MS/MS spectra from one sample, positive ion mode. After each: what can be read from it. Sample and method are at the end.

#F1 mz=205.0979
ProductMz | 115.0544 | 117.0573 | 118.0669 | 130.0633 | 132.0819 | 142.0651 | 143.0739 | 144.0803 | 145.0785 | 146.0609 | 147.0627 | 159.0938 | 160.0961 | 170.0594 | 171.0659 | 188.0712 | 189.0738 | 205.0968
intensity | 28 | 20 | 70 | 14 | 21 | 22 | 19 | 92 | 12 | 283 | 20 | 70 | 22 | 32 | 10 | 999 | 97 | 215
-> [M+H]+ of Tryptophan (C11H12N2O2); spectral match. NC(Cc1c[nH]c2ccccc12)C(=O)O Could also be O=C(O)CNCc1c[nH]c2ccccc12. (Indoles and derivatives). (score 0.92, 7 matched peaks). tR 104 s.
Peaks: 205.0968 precursor; 188.0712 C11H10NO2+ loss of NH3; 170.0594 C11H8NO+ loss of H2O + NH3; 146.0609 C9H8NO+ loss of C2H5NO; 144.0803 C10H10N+ loss of CH3NO2; 142.0651 C10H8N+ loss of CH5NO2; 132.0819 C9H10N+ loss of C2H3NO2; 118.0669 C8H8N+ loss of C3H5NO2

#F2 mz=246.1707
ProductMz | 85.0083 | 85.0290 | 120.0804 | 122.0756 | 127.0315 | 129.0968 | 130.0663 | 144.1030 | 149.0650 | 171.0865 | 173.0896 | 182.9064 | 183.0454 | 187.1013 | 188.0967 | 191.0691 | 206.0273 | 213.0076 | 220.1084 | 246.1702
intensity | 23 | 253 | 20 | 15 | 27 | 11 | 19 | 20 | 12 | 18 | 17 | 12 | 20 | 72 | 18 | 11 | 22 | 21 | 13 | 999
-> Composition C12H24NO4+; not identified further. tR 180 s.
Peaks: 246.1702 precursor; 144.1030 C7H14NO2+; 130.0663 C9H8N+; 120.0804 C8H10N+; 85.0290 C4H5O2+

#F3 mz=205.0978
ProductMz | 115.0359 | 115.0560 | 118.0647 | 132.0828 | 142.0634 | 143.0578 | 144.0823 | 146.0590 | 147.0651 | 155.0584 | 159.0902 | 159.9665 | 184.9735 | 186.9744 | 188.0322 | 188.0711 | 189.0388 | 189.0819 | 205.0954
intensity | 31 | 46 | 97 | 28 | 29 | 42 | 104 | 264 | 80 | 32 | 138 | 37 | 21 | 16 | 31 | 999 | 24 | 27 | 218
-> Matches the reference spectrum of Tryptophan. Formula C11H12N2O2, ion [M+H]+, structure NC(Cc1c[nH]c2ccccc12)C(=O)O. Ambiguous: O=C(O)CNCc1c[nH]c2ccccc12 fits too. (Indoles and derivatives). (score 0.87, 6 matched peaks). tR 108 s.
Peaks: 188.0711 C11H10NO2+ loss of NH3; 144.0823 C10H10N+ loss of CH3NO2; 118.0647 C8H8N+ loss of C3H5NO2

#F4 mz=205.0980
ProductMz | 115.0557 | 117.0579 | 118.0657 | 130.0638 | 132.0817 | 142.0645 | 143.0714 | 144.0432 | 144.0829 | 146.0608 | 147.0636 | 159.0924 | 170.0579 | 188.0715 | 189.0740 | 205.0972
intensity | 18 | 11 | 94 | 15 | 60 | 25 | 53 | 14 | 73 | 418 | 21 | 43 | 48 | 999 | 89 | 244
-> Level 2: Tryptophan | C11H12N2O2 | [M+H]+ | NC(Cc1c[nH]c2ccccc12)C(=O)O Ambiguous: O=C(O)CNCc1c[nH]c2ccccc12 fits too. Compound class: Organoheterocyclic compounds / Indoles and derivatives. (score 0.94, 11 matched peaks). tR 103 s.
Peaks: 205.0972 precursor; 188.0715 C11H10NO2+ loss of NH3; 159.0924 C10H11N2+ loss of CH2O2; 146.0608 C9H8NO+ loss of C2H5NO; 142.0645 C10H8N+ loss of CH5NO2; 132.0817 C9H10N+ loss of C2H3NO2; 118.0657 C8H8N+ loss of C3H5NO2; 115.0557 C9H7+ loss of C2H6N2O2

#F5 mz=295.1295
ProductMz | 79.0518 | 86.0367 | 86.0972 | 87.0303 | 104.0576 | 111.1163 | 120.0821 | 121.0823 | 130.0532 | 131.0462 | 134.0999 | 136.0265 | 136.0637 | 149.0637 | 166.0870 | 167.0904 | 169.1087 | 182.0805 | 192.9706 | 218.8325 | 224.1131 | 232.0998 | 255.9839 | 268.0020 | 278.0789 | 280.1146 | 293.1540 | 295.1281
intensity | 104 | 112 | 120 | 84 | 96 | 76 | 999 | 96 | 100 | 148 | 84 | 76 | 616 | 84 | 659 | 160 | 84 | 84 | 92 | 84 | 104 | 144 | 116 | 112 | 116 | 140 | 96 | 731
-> Likely formula C14H18N2O5 ([M+H]+, ion C14H19N2O5+). Class: Carboxylic acids and derivatives. tR 180 s.
Structure candidates for C14H18N2O5 [M+H]+, most likely first: Glutamylphenylalanine, NC(CCC(=O)NC(Cc1ccccc1)C(=O)O)C(=O)O, p=36%; other, p=64%
Peaks: 295.1281 precursor; 182.0805 C9H12NO3+; 166.0870 C9H12NO2+; 131.0462 C4H7N2O3+; 120.0821 C8H10N+; 111.1163 C8H15+; 86.0972 C5H12N+

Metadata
Organism: Mus musculus
Acquired on: maXis
Preparation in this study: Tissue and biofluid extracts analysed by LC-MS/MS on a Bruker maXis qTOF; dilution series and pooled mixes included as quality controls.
Material: placenta
Treatment: poly I:C, Streptococcus
Study: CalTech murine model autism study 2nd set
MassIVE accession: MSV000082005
